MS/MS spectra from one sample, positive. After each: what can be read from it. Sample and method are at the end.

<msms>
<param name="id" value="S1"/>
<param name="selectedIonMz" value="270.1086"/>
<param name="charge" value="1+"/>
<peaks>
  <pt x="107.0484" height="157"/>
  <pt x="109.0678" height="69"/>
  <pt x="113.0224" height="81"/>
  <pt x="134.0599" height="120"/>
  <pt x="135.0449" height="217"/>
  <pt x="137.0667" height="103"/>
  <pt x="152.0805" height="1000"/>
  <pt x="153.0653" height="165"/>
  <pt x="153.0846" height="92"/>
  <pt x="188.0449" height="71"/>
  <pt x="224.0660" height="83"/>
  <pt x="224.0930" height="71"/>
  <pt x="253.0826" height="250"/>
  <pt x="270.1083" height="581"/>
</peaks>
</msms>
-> Tentative composition C11H16N3O5+. (p = 0.55). It comes off at 149 s.
Peak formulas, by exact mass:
- 270.1083 C11H16N3O5+ (precursor)
- 253.0826 C11H13N2O5+ (loss of NH3)
- 224.0660 C9H10N3O4+ (loss of C2H6O)
- 188.0449 C9H6N3O2+ (loss of C2H10O3)
- 153.0653 C7H9N2O2+
- 135.0449 C8H7O2+
- 134.0599 C8H8NO+

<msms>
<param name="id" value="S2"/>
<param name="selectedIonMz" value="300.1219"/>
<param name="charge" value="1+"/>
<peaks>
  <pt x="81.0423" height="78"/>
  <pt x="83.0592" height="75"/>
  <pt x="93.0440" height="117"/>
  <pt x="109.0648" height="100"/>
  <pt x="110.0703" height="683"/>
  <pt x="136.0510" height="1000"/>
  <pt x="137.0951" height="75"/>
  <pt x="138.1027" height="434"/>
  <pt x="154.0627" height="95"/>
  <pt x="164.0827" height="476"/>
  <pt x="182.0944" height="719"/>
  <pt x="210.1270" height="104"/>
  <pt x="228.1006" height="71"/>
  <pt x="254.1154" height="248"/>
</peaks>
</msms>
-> Likely formula C12H17N3O6 ([M+H]+, ion C12H18N3O6+). Likely class: Carboxylic acids and derivatives. (p = 0.92). It comes off at 184 s.
Peak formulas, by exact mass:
- 254.1154 C11H16N3O4+ (loss of CH2O2)
- 182.0944 C10H14O3+•
- 164.0827 C8H10N3O+
- 138.1027 C7H12N3+
- 136.0510 C6H6N3O+
- 109.0648 C7H9O+
- 93.0440 C5H5N2+

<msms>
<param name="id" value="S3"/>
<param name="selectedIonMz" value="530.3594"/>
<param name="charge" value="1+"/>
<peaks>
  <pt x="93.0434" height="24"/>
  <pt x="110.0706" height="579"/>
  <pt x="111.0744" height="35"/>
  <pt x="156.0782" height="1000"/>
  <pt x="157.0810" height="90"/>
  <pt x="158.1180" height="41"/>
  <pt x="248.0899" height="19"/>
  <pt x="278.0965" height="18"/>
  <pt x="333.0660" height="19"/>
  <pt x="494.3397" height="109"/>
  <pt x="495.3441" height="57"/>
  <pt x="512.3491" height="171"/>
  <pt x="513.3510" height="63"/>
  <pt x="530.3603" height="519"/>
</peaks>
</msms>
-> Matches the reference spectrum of His-CDCA. Formula C30H47N3O5, ion [M+H]+, structure CC(CCC(=O)NC(Cc1c[nH]cn1)C(=O)O)C1CCC2C3C(O)CC4CC(O)CCC4(C)C3CCC12C. Alternative with the same formula: His-HDCA (CC(CCC(=O)NC(Cc1c[nH]cn1)C(=O)O)C1CCC2C3CC(O)C4CC(O)CCC4(C)C3CCC12C). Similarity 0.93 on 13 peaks. It comes off at 224 s.
Peak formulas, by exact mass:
- 530.3603 C30H48N3O5+ (precursor)
- 512.3491 C30H46N3O4+ (loss of H2O)
- 494.3397 C30H44N3O3+ (loss of 2 H2O)
- 156.0782 C6H10N3O2+
- 110.0706 C5H8N3+

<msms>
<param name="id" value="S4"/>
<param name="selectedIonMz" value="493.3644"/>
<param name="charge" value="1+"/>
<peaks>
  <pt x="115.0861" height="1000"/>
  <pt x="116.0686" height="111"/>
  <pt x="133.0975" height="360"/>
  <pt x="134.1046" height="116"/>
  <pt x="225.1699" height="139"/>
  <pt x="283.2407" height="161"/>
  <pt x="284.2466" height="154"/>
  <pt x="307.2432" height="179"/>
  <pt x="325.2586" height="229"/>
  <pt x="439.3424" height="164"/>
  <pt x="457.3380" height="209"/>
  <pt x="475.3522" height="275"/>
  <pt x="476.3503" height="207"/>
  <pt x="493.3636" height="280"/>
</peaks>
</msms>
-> Likely formula C28H48N2O5 ([M+H]+, ion C28H49N2O5+). Likely class: Steroids and steroid derivatives. (p = 0.96). It comes off at 228 s.
Candidates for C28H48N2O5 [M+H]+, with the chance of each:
- CC(CC(=O)NC(CCCN)C(=O)O)C1CCC2C3C(O)CC4CC(O)CCC4(C)C3CCC12C (in silico) (14%)
- CC(CC(=O)NC(CCCN)C(=O)O)C1CCC2C3CCC4CC(O)CCC4(C)C3CC(O)C12C (in silico) (6%)
- not listed (80%)
Peak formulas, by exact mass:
- 493.3636 C28H49N2O5+ (precursor)
- 475.3522 C28H47N2O4+ (loss of H2O)
- 439.3424 C26H47O5+ (loss of C2H2N2)
- 283.2407 C16H31N2O2+
- 133.0975 C5H13N2O2+
- 115.0861 C5H11N2O+

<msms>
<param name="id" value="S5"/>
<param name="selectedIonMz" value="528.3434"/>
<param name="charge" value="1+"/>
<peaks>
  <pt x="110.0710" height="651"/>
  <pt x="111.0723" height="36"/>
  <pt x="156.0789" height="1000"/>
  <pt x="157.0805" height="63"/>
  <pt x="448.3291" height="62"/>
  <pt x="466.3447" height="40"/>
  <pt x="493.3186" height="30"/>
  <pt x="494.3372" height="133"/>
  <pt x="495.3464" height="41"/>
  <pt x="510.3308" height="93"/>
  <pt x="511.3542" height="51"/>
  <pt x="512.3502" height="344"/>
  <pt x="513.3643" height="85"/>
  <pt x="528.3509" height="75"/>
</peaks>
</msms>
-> Ion formula C30H46N3O5+; adduct and structure open. Likely class: Steroids and steroid derivatives. (p = 0.96). It comes off at 228 s.
Peak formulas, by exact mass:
- 528.3509 C30H46N3O5+ (precursor)
- 510.3308 C30H44N3O4+ (loss of H2O)
- 466.3447 C29H44N3O2+ (loss of CH2O3)
- 110.0710 C5H8N3+

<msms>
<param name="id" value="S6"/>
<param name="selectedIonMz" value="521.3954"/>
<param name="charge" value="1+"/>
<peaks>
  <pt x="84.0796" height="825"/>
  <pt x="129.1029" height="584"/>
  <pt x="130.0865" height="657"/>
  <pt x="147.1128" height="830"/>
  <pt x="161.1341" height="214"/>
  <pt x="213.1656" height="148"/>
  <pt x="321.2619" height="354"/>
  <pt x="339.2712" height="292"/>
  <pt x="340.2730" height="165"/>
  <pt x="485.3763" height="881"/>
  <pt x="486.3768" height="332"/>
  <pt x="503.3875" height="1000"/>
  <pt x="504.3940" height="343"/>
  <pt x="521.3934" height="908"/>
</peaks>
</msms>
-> Likely formula C30H52N2O5 ([M+H]+, ion C30H53N2O5+). Likely class: Steroids and steroid derivatives. (p = 0.94). It comes off at 229 s.
Peak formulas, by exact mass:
- 521.3934 C30H53N2O5+ (precursor)
- 504.3940 C30H52N2O4+•
- 503.3875 C30H51N2O4+ (loss of H2O)
- 485.3763 C30H49N2O3+ (loss of 2 H2O)
- 213.1656 C16H21+
- 161.1341 C12H17+
- 147.1128 C6H15N2O2+
- 130.0865 C6H12NO2+
- 129.1029 C6H13N2O+

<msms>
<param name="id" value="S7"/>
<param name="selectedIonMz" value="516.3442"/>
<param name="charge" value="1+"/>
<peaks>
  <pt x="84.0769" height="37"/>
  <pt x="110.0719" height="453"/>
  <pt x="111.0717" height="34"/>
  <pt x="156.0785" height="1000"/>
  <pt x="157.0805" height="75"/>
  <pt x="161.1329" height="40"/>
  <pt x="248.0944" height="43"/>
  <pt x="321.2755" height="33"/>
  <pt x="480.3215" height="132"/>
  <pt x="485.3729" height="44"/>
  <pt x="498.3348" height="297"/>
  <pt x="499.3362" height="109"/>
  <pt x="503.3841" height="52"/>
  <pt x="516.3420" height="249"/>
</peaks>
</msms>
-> Likely formula C29H45N3O5 ([M+H]+, ion C29H46N3O5+). Likely class: Steroids and steroid derivatives. (p = 0.93). It comes off at 229 s.
Candidates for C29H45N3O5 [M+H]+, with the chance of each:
- CC(CC(=O)NC(Cc1cnc[nH]1)C(=O)O)C1CCC2C3C(O)CC4CC(O)CCC4(C)C3CCC12C (in silico) (13%)
- CC(CC(=O)NC(Cc1cnc[nH]1)C(=O)O)C1CCC2C3CC(O)C4CC(O)CCC4(C)C3CCC12C (in silico) (7%)
- not listed (80%)
Peak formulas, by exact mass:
- 516.3420 C29H46N3O5+ (precursor)
- 498.3348 C29H44N3O4+ (loss of H2O)
- 480.3215 C29H42N3O3+ (loss of 2 H2O)
- 110.0719 C5H8N3+

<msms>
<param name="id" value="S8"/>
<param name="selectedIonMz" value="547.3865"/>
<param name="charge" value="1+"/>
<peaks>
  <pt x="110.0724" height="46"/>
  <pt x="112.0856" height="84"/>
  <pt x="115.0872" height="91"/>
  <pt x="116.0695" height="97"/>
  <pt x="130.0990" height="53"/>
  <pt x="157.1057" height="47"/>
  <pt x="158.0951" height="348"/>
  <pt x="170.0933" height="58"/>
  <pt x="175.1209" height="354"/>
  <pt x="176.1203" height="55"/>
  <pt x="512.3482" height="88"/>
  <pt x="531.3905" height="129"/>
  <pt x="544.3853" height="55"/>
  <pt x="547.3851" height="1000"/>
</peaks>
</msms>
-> Ion formula C30H51N4O5+; adduct and structure open. Likely class: Steroids and steroid derivatives. (p = 0.99). It comes off at 238 s.
Peak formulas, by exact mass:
- 547.3851 C30H51N4O5+ (precursor)
- 512.3482 C30H46N3O4+ (loss of H2O + NH3)
- 176.1203 C12H16O+•
- 170.0933 C7H12N3O2+
- 115.0872 C5H11N2O+
- 110.0724 C5H8N3+

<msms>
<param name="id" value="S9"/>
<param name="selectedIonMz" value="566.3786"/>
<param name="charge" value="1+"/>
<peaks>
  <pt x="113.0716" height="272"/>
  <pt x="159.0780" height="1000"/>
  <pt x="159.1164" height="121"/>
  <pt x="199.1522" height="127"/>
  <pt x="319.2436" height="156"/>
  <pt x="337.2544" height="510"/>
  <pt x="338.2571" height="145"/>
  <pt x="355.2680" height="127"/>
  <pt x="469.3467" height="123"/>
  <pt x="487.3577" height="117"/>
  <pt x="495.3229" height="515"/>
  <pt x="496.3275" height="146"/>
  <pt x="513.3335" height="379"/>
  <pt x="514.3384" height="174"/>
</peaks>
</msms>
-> Likely formula C30H51N3O7 ([M+H]+, ion C30H52N3O7+). Likely class: Steroids and steroid derivatives. (p = 0.80). It comes off at 243 s.
Peak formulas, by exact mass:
- 513.3335 C30H45N2O5+ (loss of 2 H2O + NH3)
- 495.3229 C30H43N2O4+ (loss of H9NO3)
- 487.3577 C29H47N2O4+ (loss of CH5NO3)
- 469.3467 C29H45N2O3+ (loss of CH7NO4)
- 159.1164 C12H15+
- 159.0780 C6H11N2O3+
- 113.0716 C5H9N2O+

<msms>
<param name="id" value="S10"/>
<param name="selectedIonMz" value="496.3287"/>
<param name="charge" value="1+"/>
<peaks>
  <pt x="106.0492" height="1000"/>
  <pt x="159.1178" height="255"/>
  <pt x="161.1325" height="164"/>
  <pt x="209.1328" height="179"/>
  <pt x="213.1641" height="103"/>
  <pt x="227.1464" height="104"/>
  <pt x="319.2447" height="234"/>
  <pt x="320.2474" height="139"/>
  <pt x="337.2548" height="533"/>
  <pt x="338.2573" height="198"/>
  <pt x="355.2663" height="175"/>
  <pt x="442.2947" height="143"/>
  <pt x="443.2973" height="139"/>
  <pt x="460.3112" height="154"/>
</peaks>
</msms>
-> Likely formula C27H45NO7 ([M+H]+, ion C27H46NO7+). Likely class: Steroids and steroid derivatives. (p = 0.95). It comes off at 248 s.
Peak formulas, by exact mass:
- 442.2947 C27H40NO4+ (loss of 3 H2O)
- 355.2663 C24H35O2+
- 337.2548 C24H33O+
- 319.2447 C24H31+
- 213.1641 C16H21+
- 209.1328 C16H17+
- 161.1325 C12H17+
- 159.1178 C12H15+
- 106.0492 C3H8NO3+

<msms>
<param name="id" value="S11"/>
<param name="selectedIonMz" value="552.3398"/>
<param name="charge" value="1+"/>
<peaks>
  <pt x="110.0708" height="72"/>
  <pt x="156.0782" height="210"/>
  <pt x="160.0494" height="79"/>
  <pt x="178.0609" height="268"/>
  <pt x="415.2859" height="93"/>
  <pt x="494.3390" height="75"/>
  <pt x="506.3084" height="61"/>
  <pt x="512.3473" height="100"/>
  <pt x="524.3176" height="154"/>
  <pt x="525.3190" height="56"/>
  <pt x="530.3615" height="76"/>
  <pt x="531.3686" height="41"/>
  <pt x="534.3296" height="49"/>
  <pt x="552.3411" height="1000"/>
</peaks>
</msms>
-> Putatively His-CDCA (C30H47N3O5, [M+Na]+): CC(CCC(=O)NC(Cc1c[nH]cn1)C(=O)O)C1CCC2C3C(O)CC4CC(O)CCC4(C)C3CCC12C The spectrum does not separate it from His-HDCA (CC(CCC(=O)NC(Cc1c[nH]cn1)C(=O)O)C1CCC2C3CC(O)C4CC(O)CCC4(C)C3CCC12C). It comes off at 252 s.
Peak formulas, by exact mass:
- 552.3411 C30H47N3NaO5+ (precursor)
- 178.0609 C8H8N3O2+
- 160.0494 C6H7N3NaO+
- 110.0708 C5H8N3+

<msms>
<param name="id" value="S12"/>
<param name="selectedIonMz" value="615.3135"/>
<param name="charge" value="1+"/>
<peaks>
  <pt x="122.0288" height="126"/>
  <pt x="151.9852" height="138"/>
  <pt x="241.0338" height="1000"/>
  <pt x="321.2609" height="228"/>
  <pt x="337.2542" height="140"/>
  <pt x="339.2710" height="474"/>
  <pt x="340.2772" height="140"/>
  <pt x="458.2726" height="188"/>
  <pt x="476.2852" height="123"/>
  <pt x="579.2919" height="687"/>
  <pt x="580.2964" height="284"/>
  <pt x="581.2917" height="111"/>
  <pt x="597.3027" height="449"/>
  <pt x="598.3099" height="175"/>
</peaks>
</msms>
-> Likely formula C30H50N2O7S2 ([M+H]+, ion C30H51N2O7S2+). (p = 0.90). It comes off at 270 s.
Candidates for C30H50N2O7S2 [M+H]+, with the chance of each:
- CC(CCC(=O)NC(CSSCC(N)C(=O)O)C(=O)O)C1CCC2C3CCC4CC(O)CCC4(C)C3CC(O)C12C (in silico) (23%)
- not listed (77%)
Peak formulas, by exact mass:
- 598.3099 C30H50N2O6S2+•
- 597.3027 C30H49N2O6S2+ (loss of H2O)
- 579.2919 C30H47N2O5S2+ (loss of 2 H2O)
- 458.2726 C27H40NO3S+

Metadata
MS platform: maXis
Sample metadata: material: synthetic conjugated bile acid mixture (bile acids CA, CDCA, DCA, HDCA, UDCA, muricholic acids with amino acids); run type: standard; method: maXis Q-ToF LC-MS/MS
Project: Synthetic Conjugated Bile Acid Mixtures qtof
